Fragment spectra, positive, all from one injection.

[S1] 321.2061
**> 25 %** 107.086 [C8H11+]; 125.096 [C8H13O+]; 135.080; 163.075 [C10H11O2+]; 279.195 [C17H27O3+]; 321.206 [precursor]
**5–25 %** 83.050 [C5H7O+]; 83.086 [C6H11+]; 95.086 [C7H11+]; 109.101 [C8H13+]; 121.101; 137.096 [C9H13O+]; 149.096; 151.112 [C10H15O+]; 179.107 [C11H15O2+]; 197.117 [C11H17O3+]; 245.153 [C16H21O2+]; 303.195
Annotation?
C19H29O4+; most likely C19H28O4 as [M+H]+. No structure assigned. Confidence 0.86. Elutes at 8.9 min.

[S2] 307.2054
**> 25 %** 209.132 [C16H17+]; 217.101; 218.109 [C17H14+•]; 219.117 [C17H15+]; 231.117; 233.132 [C18H17+]; 245.132 [C19H17+]; 260.156 [C20H20+•]; 275.179 [C21H23+]; 307.206 [precursor]
**5–25 %** 109.101 [C8H13+]; 119.086 [C9H11+]; 121.101; 135.080; 169.101 [C13H13+]; 207.117 [C16H15+]; 232.124 [C18H16+•]; 246.140 [C19H18+•]
Identity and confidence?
Tentative composition C22H27O+. Confidence 0.75. Elutes at 8.8 min.

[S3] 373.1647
**> 25 %** 83.050 [C5H7O+]; 189.055 [C11H9O3+]; 191.070 [C11H11O3+]; 215.070 [C13H11O3+]; 225.127 [C16H17O+]; 233.081 [C13H13O4+]; 253.122 [C17H17O2+]; 257.081 [C15H13O4+]; 285.076 [C16H13O5+]; 289.107 [C16H17O5+]; 299.128 [C18H19O4+]; 341.138 [C20H21O5+]
**5–25 %** 229.086 [C14H13O3+]; 243.065 [C14H11O4+]; 267.138 [C18H19O2+]; 271.133 [C17H19O3+]; 295.133 [C19H19O3+]; 313.144 [C19H21O4+]
What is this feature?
Ion formula C21H25O6+; adduct and structure open. Confidence 0.96. Elutes at 8.8 min.

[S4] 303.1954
**> 25 %** 95.050 [C6H7O+]; 95.086 [C7H11+]; 107.086 [C8H11+]; 119.086 [C9H11+]; 121.101; 133.101; 145.101; 149.096; 153.091; 159.117 [C12H15+]; 171.117 [C13H15+]; 173.133 [C13H17+]; 183.117 [C14H15+]; 189.127 [C13H17O+]; 201.127 [C14H17O+]; 267.174 [C19H23O+]; 285.184 [C19H25O2+]; 303.195 [precursor]
Annotation?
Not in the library, but it fragments like androstanedione (CC12CCC3C(CCC4CC(=O)CCC43C)C1CCC2=O) offset by +13.9793 = +O -H2. Formula C19H26O3, [M+H]+. The link is tentative. Elutes at 8.9 min.

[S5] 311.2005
**> 25 %** 119.086 [C9H11+]; 121.101; 209.133 [C16H17+]; 311.200 [precursor]
**5–25 %** 93.070 [C7H9+]; 95.086 [C7H11+]; 105.070 [C8H9+]; 107.086 [C8H11+]; 109.101 [C8H13+]; 123.081; 143.086 [C11H11+]; 145.101; 157.101 [C12H13+]; 159.117 [C12H15+]; 183.117 [C14H15+]; 195.117 [C15H15+]; 237.128 [C17H17O+]; 293.190 [C21H25O+]
Best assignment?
Ion formula C21H27O2+; adduct and structure open. Confidence 1.00. Elutes at 8.8 min.

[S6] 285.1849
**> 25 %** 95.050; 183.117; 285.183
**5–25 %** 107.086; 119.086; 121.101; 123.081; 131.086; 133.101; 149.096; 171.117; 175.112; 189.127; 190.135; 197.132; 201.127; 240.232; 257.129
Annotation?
Unknown. Elutes at 8.8 min.

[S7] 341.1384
**> 25 %** 83.050 [C5H7O+]; 109.065 [C7H9O+]; 191.070 [C11H11O3+]; 213.055 [C13H9O3+]; 215.070 [C13H11O3+]; 217.049 [C12H9O4+]; 225.127 [C16H17O+]; 233.080 [C13H13O4+]; 243.065 [C14H11O4+]; 253.122 [C17H17O2+]; 267.138 [C18H19O2+]; 271.132 [C17H19O3+]; 281.117 [C18H17O3+]; 285.075 [C16H13O5+]; 295.133 [C19H19O3+]; 299.127 [C18H19O4+]; 323.128 [C20H19O4+]; 341.138 [precursor]
Best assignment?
Ion formula C20H21O5+; adduct and structure open. Confidence 1.00. Elutes at 9.1 min.

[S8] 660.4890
**> 25 %** 103.076 [C5H11O2+]; 117.091 [C6H13O2+]; 161.117 [C8H17O3+]; 175.133 [C9H19O3+]
**5–25 %** 89.060 [C4H9O2+]; 99.081 [C6H11O+]; 101.060 [C5H9O2+]; 101.097 [C6H13O+]; 115.076 [C6H11O2+]; 219.159 [C11H23O4+]; 233.175 [C12H25O4+]
**≤ 5 %** 87.045 [C4H7O2+]; 95.050 [C6H7O+]; 97.065 [C6H9O+]; 133.086; 277.201 [C14H29O5+]
Which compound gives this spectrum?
C32H70NO12+; most likely C32H66O12 as [M+NH4]+. No structure assigned. Confidence 0.98. Elutes at 9.0 min.
Possible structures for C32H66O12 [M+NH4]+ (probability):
  CC(O)COC(C)COC(C)COC(C)COC(C)COC(C)COC(C)COC(C)COC(C)COC(C)COCCO (in silico): 8%
  CC(CO)OCC(C)OCC(C)OCC(C)OCC(C)OCC(C)OCC(C)OCC(C)OCC(C)OCC(C)OCCO (in silico): 6%
  CCOCC(O)COC(C)COC(C)COC(C)COC(C)COC(C)COC(C)COC(C)COC(C)COC(C)CO: 4%
  none of these: 82%

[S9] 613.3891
**> 25 %** 93.070 [C7H9+]; 95.050 [C6H7O+]; 105.070 [C8H9+]; 107.086 [C8H11+]; 119.086 [C9H11+]; 121.101; 131.086 [C10H11+]; 133.101; 145.101; 149.096; 151.112 [C10H15O+]; 153.091 [C9H13O2+]; 157.101 [C12H13+]; 159.080 [C11H11O+]; 171.117 [C13H15+]; 173.132 [C13H17+]; 595.380 [C40H51O4+]; 613.385 [precursor]
Annotation?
C40H53O5+; most likely C40H52O5 as [M+H]+. No structure assigned. Likely class: Prenol lipids. Confidence 0.86. Elutes at 8.9 min.

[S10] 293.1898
**> 25 %** 91.055 [C7H7+]; 93.070 [C7H9+]; 105.070 [C8H9+]; 107.086 [C8H11+]; 119.086 [C9H11+]; 121.101; 131.086 [C10H11+]; 133.101; 143.085 [C11H11+]; 145.101; 157.101 [C12H13+]; 171.117 [C13H15+]; 181.101 [C14H13+]; 195.117 [C15H15+]; 207.117 [C16H15+]; 209.132 [C16H17+]; 237.127 [C17H17O+]; 293.190 [precursor]
Identity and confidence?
Tentative composition C21H25O+. Confidence 0.84. Elutes at 8.8 min.

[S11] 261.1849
**> 25 %** 169.101; 196.125 [C15H16+•]; 211.148 [C16H19+]; 229.159 [C16H21O+]; 261.184 [precursor]
**5–25 %** 145.101; 157.101 [C12H13+]; 159.117 [C12H15+]; 171.117 [C13H15+]; 173.096 [C12H13O+]; 174.103; 183.117 [C14H15+]; 185.132 [C14H17+]; 187.112 [C13H15O+]; 200.082; 201.164 [C15H21+]; 203.106 [C13H15O2+]; 243.174 [C17H23O+]
Annotation?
Ion formula C17H25O2+; adduct and structure open. Confidence 1.00. Elutes at 8.9 min.

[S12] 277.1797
**> 25 %** 235.169 [C15H23O2+]; 277.180 [precursor]
**5–25 %** 109.065 [C7H9O+]; 135.080; 163.075 [C10H11O2+]; 179.107 [C11H15O2+]; 231.138 [C15H19O2+]
**≤ 5 %** 107.086; 123.081; 259.133
What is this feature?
Ion formula C17H25O3+; adduct and structure open. Confidence 0.99. Elutes at 9.1 min.

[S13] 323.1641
**> 25 %** 97.029 [C5H5O2+]; 226.135 [C16H18O+•]
**5–25 %** 95.050 [C6H7O+]; 107.086 [C8H11+]; 109.065 [C7H9O+]; 109.101 [C8H13+]; 121.101; 123.081; 135.081; 159.080 [C11H11O+]; 170.072 [C12H10O+•]; 211.112 [C15H15O+]; 225.127 [C16H17O+]; 227.143 [C16H19O+]; 239.106 [C16H15O2+]; 267.101 [C17H15O3+]; 295.169 [C20H23O2+]; 323.161 [precursor]
Annotation?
Tentative composition C21H23O3+. Confidence 0.82. Elutes at 8.8 min.

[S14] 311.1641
**> 25 %** 95.050 [C6H7O+]; 95.086 [C7H11+]; 105.070 [C8H9+]; 107.086 [C8H11+]; 109.102 [C8H13+]; 119.086 [C9H11+]; 121.101; 133.101; 143.086 [C11H11+]; 145.101; 147.080 [C10H11O+]; 149.096; 157.101 [C12H13+]; 187.112 [C13H15O+]; 209.133 [C16H17+]; 229.159 [C16H21O+]; 237.128 [C17H17O+]; 311.164 [precursor]
Annotation?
Ion formula C20H23O3+; adduct and structure open. Confidence 0.99. Elutes at 9.1 min.

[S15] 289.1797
**> 25 %** 149.060 [C9H9O2+]; 191.106 [C12H15O2+]; 271.169 [C18H23O2+]; 289.179 [precursor]
**5–25 %** 106.087; 109.065 [C7H9O+]; 121.101; 135.080; 147.080 [C10H11O+]; 149.096; 151.075 [C9H11O2+]; 173.096 [C12H13O+]; 177.091 [C11H13O2+]; 187.112 [C13H15O+]; 189.127 [C13H17O+]; 192.114; 213.127 [C15H17O+]; 229.158 [C16H21O+]
Which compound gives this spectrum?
Ion formula C18H25O3+; adduct and structure open. Confidence 1.00. Elutes at 9.1 min.

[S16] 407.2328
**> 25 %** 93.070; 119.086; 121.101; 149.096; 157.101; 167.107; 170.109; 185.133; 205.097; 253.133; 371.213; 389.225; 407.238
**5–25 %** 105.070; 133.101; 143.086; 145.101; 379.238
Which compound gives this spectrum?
Not annotated. Elutes at 8.8 min.

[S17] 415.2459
**> 25 %** 83.086 [C6H11+]; 98.985 [H4O4P+]; 101.097 [C6H13O+]; 143.010 [C2H8O5P+]; 199.073 [C6H16O5P+]; 243.099 [C8H20O6P+]; 297.146 [C12H26O6P+]; 299.162 [C12H28O6P+]; 415.249 [precursor]
**5–25 %** 81.071 [C6H9+]; 95.050; 125.000 [C2H6O4P+]; 155.010 [C3H8O5P+]; 197.058 [C6H14O5P+]; 225.089 [C8H18O5P+]; 315.157 [C12H28O7P+]; 343.188 [C14H32O7P+]; 397.236 [C18H38O7P+]
Annotation?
[M+H]+ of C18H39O8P; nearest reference CCCCOCCOP(=O)(OCCOCCCC)OCCOCCC(C)O, or a close isomer. Elutes at 9.1 min.

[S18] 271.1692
**> 25 %** 215.107 [C14H15O2+]; 271.169 [precursor]
**5–25 %** 145.101; 161.060 [C10H9O2+]; 169.101 [C13H13+]; 173.096 [C12H13O+]; 187.112 [C13H15O+]; 229.159 [C16H21O+]
**≤ 5 %** 83.050 [C5H7O+]; 95.086 [C7H11+]; 119.086 [C9H11+]; 159.117 [C12H15+]; 171.117 [C13H15+]; 183.117 [C14H15+]; 197.096 [C14H13O+]; 211.148 [C16H19+]; 213.127 [C15H17O+]; 253.158 [C18H21O+]
Best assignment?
Ion formula C18H23O2+; adduct and structure open. Confidence 1.00. Elutes at 8.9 min.

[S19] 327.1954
**> 25 %** 95.050 [C6H7O+]; 163.112 [C11H15O+]; 203.107 [C13H15O2+]; 218.130 [C14H18O2+•]; 327.195 [precursor]
**5–25 %** 83.050 [C5H7O+]; 95.086 [C7H11+]; 109.065 [C7H9O+]; 119.086 [C9H11+]; 121.065 [C8H9O+]; 123.081; 137.096 [C9H13O+]; 147.080 [C10H11O+]; 161.096 [C11H13O+]; 165.091 [C10H13O2+]; 175.112 [C12H15O+]; 183.117 [C14H15+]; 225.127 [C16H17O+]
Best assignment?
Ion formula C21H27O3+; adduct and structure open. Confidence 1.00. Elutes at 8.9 min.

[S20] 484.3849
**> 25 %** 89.060 [C4H9O2+]; 97.102 [C7H13+]; 133.086; 449.348 [C24H49O7+]
**5–25 %** 81.071 [C6H9+]; 83.086 [C6H11+]; 95.086 [C7H11+]; 109.102 [C8H13+]; 111.117 [C8H15+]; 177.112 [C8H17O4+]; 255.232 [C16H31O2+]; 283.175 [C12H27O7+]
**≤ 5 %** 101.060 [C5H9O2+]; 107.086; 109.065; 123.081; 123.117 [C9H15+]; 299.258
What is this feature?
C24H54NO8+; most likely C24H50O8 as [M+NH4]+. No structure assigned. Confidence 0.99. Elutes at 9.0 min.
Possible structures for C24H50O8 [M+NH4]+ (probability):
  CCCCCCCCCCC(O)COCCOCCOCCOCCOCCOCCO: 48%
  OCCCCCCCCCCCCOCCOCCOCCOCCOCCOCCO: 4%
  none of these: 48%

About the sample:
Species named by the depositors: Bacillariophyta
Acquired on: Q Exactive
Preparation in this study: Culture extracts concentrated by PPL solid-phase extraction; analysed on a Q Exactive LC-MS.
Sample metadata: extract: PPL solid-phase extraction
Project: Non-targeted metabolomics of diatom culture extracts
Keywords: Diatom, Exometabolome, Environmental Metabolomics
Accession: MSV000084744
